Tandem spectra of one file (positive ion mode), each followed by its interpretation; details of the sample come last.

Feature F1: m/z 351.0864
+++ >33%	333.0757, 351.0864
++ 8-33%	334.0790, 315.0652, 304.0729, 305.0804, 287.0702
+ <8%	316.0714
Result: Ion C20H15O6+, likely [M+H]+ of C20H14O6; structure open. RT 3.7 min.
Ranked candidates for C20H14O6 [M+H]+: 0.23 4,7,8,9,10-pentahydroxy-8,9-dihydro-7H-perylen-3-one, O=C1C=Cc2c3ccc(O)c4c3c(c3ccc(O)c1c23)C(O)C(O)C4O; 0.20 Stemphyltoxin II, O=C1CCC2(O)c3c(ccc(O)c31)-c1ccc(O)c3c1C2C1OC1C3=O; 0.16 Alteichin, O=C1CC(O)C2c3c(ccc(O)c31)-c1ccc(O)c3c1C2(O)C=CC3=O; 0.41 not listed
Peak assignments: 287.0702 C19H11O3+ loss of CH2O2 + H2O; 304.0729 C19H12O4+•; 305.0804 C19H13O4+ loss of CH2O2; 315.0652 C20H11O4+ loss of 2 H2O; 333.0757 C20H13O5+ loss of H2O; 351.0864 precursor

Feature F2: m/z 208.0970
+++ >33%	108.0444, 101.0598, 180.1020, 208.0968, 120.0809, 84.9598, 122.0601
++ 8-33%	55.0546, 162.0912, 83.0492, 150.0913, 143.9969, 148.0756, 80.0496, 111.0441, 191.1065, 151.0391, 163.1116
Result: Ion formula C11H14NO3+; adduct and structure open. RT 3.7 min.
Ranked candidates: 0.06 5-[2-formyl-5-(hydroxymethyl)pyrrol-1-yl]pentanoic acid, O=Cc1ccc(CO)n1CCCCC(=O)O as [M+H-H2O]+ (in silico); 0.06 CC(C)C1C(=O)OCc2ccc(C=O)n21 as [M+H]+; 0.03 CC(CC(=O)O)Cn1c(C=O)ccc1CO as [M+H-H2O]+ (in silico); 0.85 not listed
Peak assignments: 55.0546 C4H7+; 80.0496 C5H6N+; 83.0492 C5H7O+; 101.0598 C5H9O2+; 108.0444 C6H6NO+; 111.0441 C6H7O2+ loss of C5H7NO; 120.0809 C8H10N+ loss of C3H4O3; 122.0601 C7H8NO+ loss of C4H6O2; 148.0756 C9H10NO+ loss of C2H4O2; 150.0913 C9H12NO+ loss of C2H2O2; 151.0391 C8H7O3+ loss of C3H7N; 162.0912 C10H12NO+ loss of CH2O2; 180.1020 C10H14NO2+ loss of CO; 208.0968 precursor

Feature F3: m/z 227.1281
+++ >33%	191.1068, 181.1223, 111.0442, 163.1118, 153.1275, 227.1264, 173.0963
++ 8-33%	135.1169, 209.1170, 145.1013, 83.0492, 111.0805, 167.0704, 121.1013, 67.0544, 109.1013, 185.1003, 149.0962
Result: Formula only (level 4): ion C12H19O4+; adduct uncertain. RT 3.7 min.
Peak assignments: 67.0544 C5H7+; 83.0492 C5H7O+; 109.1013 C8H13+; 111.0442 C6H7O2+; 111.0805 C7H11O+; 135.1169 C10H15+ loss of C2H4O4; 145.1013 C11H13+ loss of CH6O4; 149.0962 C10H13O+ loss of C2H6O3; 153.1275 C10H17O+ loss of C2H2O3; 163.1118 C11H15O+ loss of CH2O2 + H2O; 167.0704 C9H11O3+ loss of C3H8O; 173.0963 C12H13O+ loss of 3 H2O; 181.1223 C11H17O2+ loss of CH2O2; 191.1068 C12H15O2+ loss of 2 H2O; 209.1170 C12H17O3+ loss of H2O; 227.1264 precursor

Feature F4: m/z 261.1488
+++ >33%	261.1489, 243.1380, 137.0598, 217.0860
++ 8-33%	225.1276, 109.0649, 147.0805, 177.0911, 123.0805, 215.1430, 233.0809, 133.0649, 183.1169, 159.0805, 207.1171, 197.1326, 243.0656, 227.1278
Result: Ion formula C16H21O3+; adduct and structure open. RT 3.7 min.
Peak assignments: 109.0649 C7H9O+; 123.0805 C8H11O+; 133.0649 C9H9O+; 137.0598 C8H9O2+; 147.0805 C10H11O+; 159.0805 C11H11O+; 177.0911 C11H13O2+ loss of C5H8O; 183.1169 C14H15+ loss of C2H6O3; 197.1326 C15H17+ loss of CH2O2 + H2O; 207.1171 C16H15+ loss of 3 H2O; 215.1430 C15H19O+ loss of CH2O2; 217.0860 C13H13O3+ loss of C3H8; 225.1276 C16H17O+ loss of 2 H2O; 243.1380 C16H19O2+ loss of H2O; 261.1489 precursor

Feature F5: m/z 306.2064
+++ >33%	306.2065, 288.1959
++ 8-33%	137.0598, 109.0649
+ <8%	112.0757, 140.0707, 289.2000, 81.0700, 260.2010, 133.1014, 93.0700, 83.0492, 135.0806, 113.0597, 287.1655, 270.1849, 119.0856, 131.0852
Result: Ion formula C18H28NO3+; adduct and structure open. RT 3.7 min.
Peak assignments: 81.0700 C6H9+; 83.0492 C5H7O+; 93.0700 C7H9+; 109.0649 C7H9O+; 112.0757 C6H10NO+; 113.0597 C6H9O2+; 119.0856 C9H11+; 131.0852 C10H11+; 133.1014 C10H13+; 135.0806 C9H11O+; 137.0598 C8H9O2+; 140.0707 C7H10NO2+; 260.2010 C17H26NO+ loss of CH2O2; 270.1849 C18H24NO+ loss of 2 H2O; 288.1959 C18H26NO2+ loss of H2O; 306.2065 precursor

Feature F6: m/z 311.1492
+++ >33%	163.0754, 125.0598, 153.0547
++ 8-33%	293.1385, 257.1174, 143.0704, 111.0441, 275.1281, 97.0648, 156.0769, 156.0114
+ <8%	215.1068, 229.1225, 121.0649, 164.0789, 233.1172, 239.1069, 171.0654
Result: Ion C16H23O6+, likely [M+H]+ of C16H22O6; structure open. RT 3.8 min.
Peak assignments: 97.0648 C6H9O+; 111.0441 C6H7O2+; 121.0649 C8H9O+; 125.0598 C7H9O2+; 143.0704 C7H11O3+; 153.0547 C8H9O3+; 163.0754 C10H11O2+; 171.0654 C8H11O4+; 215.1068 C14H15O2+ loss of C2H8O4; 229.1225 C15H17O2+ loss of CH6O4; 233.1172 C14H17O3+ loss of C2H6O3; 239.1069 C16H15O2+ loss of H8O4; 257.1174 C16H17O3+ loss of 3 H2O; 275.1281 C16H19O4+ loss of 2 H2O; 293.1385 C16H21O5+ loss of H2O

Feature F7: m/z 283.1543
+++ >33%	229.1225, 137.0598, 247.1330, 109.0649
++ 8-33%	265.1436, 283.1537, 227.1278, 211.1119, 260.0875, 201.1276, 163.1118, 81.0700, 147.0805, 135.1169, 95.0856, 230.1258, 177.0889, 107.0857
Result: Ion formula C15H23O5+; adduct and structure open. RT 3.8 min.
Peak assignments: 81.0700 C6H9+; 95.0856 C7H11+; 107.0857 C8H11+; 109.0649 C7H9O+; 135.1169 C10H15+; 137.0598 C8H9O2+; 147.0805 C10H11O+; 163.1118 C11H15O+; 201.1276 C14H17O+ loss of CH6O4; 211.1119 C15H15O+ loss of H8O4; 227.1278 C12H19O4+ loss of C3H4O; 229.1225 C15H17O2+ loss of 3 H2O; 247.1330 C15H19O3+ loss of 2 H2O; 265.1436 C15H21O4+ loss of H2O; 283.1537 precursor

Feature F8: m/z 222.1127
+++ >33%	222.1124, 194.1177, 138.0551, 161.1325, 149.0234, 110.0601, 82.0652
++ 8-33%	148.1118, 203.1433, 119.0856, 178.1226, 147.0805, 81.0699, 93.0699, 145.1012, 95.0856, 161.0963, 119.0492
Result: Ion formula C12H16NO3+; adduct and structure open. RT 3.8 min.
Peak assignments: 81.0699 C6H9+; 82.0652 C5H8N+; 93.0699 C7H9+; 95.0856 C7H11+; 110.0601 C6H8NO+; 119.0492 C8H7O+; 119.0856 C9H11+; 138.0551 C7H8NO2+ loss of C5H8O; 145.1012 C11H13+ loss of CH3NO3; 147.0805 C10H11O+ loss of C2H5NO2; 148.1118 C10H14N+ loss of C2H2O3; 149.0234 C8H5O3+ loss of C4H11N; 161.0963 C11H13O+ loss of CH3NO2; 178.1226 C11H16NO+ loss of CO2; 194.1177 C11H16NO2+ loss of CO; 222.1124 precursor

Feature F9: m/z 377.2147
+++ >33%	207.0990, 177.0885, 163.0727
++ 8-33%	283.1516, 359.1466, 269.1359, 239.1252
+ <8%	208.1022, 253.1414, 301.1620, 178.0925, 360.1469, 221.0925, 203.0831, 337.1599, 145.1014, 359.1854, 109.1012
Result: Level 2: C14H28N6O6 | [M+H]+ | COCN(CO)c1nc(N(COC)COC)nc(N(COC)COC)n1. RT 3.8 min.
Peak assignments: 109.1012 C8H13+; 163.0727 C6H7N6+; 177.0885 C7H9N6+; 207.0990 C8H11N6O+; 283.1516 C11H19N6O3+ loss of C3H10O3; 301.1620 C11H21N6O4+ loss of C3H8O2

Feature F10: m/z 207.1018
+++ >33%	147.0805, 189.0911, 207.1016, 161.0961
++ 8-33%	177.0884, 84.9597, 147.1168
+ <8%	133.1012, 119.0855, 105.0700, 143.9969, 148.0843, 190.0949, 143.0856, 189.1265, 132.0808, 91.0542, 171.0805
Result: Ion formula C12H15O3+; adduct and structure open. May be an in-source fragment of F9. RT 3.8 min.
Peak assignments: 91.0542 C7H7+; 105.0700 C8H9+; 119.0855 C9H11+ loss of C3H4O3; 133.1012 C10H13+ loss of C2H2O3; 143.0856 C11H11+ loss of CH2O2 + H2O; 147.0805 C10H11O+ loss of C2H4O2; 161.0961 C11H13O+ loss of CH2O2; 171.0805 C12H11O+ loss of 2 H2O; 189.0911 C12H13O2+ loss of H2O; 207.1016 precursor

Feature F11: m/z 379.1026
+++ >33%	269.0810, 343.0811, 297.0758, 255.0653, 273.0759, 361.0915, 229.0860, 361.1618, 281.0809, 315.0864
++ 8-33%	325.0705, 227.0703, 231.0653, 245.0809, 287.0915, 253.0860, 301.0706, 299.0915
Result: Ion C18H19O9+, likely [M+H]+ of C18H18O9; structure open. RT 3.8 min.
Ranked candidates for C18H18O9 [M+H]+: 0.38 Alternatain C, COc1cc(O)c2c(c1)C1=CC3OC(O)(C(=O)O)CC3(O)CC1(C)OC2=O; 0.62 not listed
Peak assignments: 227.0703 C14H11O3+; 229.0860 C14H13O3+; 231.0653 C13H11O4+; 245.0809 C14H13O4+; 253.0860 C16H13O3+; 255.0653 C15H11O4+; 269.0810 C16H13O4+; 273.0759 C15H13O5+; 281.0809 C17H13O4+ loss of CH6O5; 287.0915 C16H15O5+ loss of C2H4O4; 297.0758 C17H13O5+ loss of CH6O4; 299.0915 C17H15O5+ loss of CH4O4; 301.0706 C16H13O6+ loss of C2H6O3; 315.0864 C17H15O6+ loss of CH2O2 + H2O; 325.0705 C18H13O6+ loss of 3 H2O; 343.0811 C18H15O7+ loss of 2 H2O; 361.0915 C18H17O8+ loss of H2O

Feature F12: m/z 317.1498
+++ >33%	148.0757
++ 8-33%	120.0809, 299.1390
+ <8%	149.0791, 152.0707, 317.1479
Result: Tentative composition C17H21N2O4+. RT 3.8 min.
Peak assignments: 120.0809 C8H10N+; 148.0757 C9H10NO+; 299.1390 C17H19N2O3+ loss of H2O; 317.1479 precursor

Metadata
Source: Alternaria
Instrument: Q Exactive
Study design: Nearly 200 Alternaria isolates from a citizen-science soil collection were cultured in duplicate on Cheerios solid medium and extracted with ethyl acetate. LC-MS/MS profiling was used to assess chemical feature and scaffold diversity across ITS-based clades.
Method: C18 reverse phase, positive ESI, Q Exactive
Material: fungal culture extract
Time: 3 weeks
Extract: ethyl acetate
Study: Chemical and Genetic Fungal Diversity
Accession: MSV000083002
